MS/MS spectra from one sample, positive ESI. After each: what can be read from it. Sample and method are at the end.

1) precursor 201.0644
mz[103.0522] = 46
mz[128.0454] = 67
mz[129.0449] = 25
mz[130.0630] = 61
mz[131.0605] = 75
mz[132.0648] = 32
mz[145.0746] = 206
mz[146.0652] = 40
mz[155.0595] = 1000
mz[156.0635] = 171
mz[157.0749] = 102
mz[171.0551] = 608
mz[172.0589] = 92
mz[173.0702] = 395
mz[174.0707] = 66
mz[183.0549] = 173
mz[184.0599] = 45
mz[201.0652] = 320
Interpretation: C11H9N2O2+; most likely C11H8N2O2 as [M+H]+. No structure assigned. Observed at 196 s.
Assigned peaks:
201.0652 C11H9N2O2+ (precursor)
183.0549 C11H7N2O+ (H2O lost)
173.0702 C10H9N2O+ (CO lost)
171.0551 C10H7N2O+ (CH2O lost)
157.0749 C10H9N2+ (CO2 lost)
155.0595 C10H7N2+ (CH2O2 lost)
145.0746 C9H9N2+ (C2O2 lost)
131.0605 C8H7N2+ (C3H2O2 lost)

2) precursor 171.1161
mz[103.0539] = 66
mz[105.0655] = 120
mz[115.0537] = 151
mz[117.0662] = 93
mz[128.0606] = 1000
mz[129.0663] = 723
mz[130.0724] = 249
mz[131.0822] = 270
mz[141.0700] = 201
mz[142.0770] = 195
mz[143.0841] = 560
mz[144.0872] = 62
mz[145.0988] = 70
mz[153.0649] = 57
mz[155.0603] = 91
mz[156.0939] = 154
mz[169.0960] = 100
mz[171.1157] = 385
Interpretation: Ion formula C13H15+; adduct and structure open. Possibly formed in the source. Observed at 277 s.
Assigned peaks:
171.1157 C13H15+ (precursor)
143.0841 C11H11+ (C2H4 lost)
141.0700 C11H9+ (C2H6 lost)
115.0537 C9H7+ (C4H8 lost)
103.0539 C8H7+ (C5H8 lost)

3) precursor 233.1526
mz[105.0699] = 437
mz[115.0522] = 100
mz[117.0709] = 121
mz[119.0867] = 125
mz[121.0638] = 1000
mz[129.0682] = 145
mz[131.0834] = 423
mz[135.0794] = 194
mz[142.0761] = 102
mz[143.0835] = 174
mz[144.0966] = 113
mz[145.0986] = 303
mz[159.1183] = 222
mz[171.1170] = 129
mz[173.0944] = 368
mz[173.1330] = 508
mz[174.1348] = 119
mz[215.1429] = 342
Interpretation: Ion formula C15H21O2+; adduct and structure open. Observed at 298 s.
Assigned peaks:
215.1429 C15H19O+ (H2O lost)
173.1330 C13H17+ (C2H4O2 lost)
173.0944 C12H13O+ (C3H8O lost)
171.1170 C13H15+ (C2H6O2 lost)
135.0794 C9H11O+ (C6H10O lost)
129.0682 C10H9+
121.0638 C8H9O+
119.0867 C9H11+
117.0709 C9H9+
105.0699 C8H9+

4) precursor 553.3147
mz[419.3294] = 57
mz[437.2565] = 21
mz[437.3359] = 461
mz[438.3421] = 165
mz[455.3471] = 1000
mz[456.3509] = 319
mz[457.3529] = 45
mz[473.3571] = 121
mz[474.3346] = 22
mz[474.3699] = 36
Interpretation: C28H50NaO7S+; most likely C28H50O7S as [M+Na]+. No structure assigned. Class: Steroids and steroid derivatives. Observed at 339 s.
Assigned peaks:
473.3571 C28H50NaO4+ (SO3 lost)
455.3471 C28H48NaO3+ (H2O4S lost)

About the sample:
Source given for the study: animalia
MS platform: maXis
Preparation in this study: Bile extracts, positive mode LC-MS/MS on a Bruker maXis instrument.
Material: bile
Method: positive mode LC-MS/MS, maXis
Data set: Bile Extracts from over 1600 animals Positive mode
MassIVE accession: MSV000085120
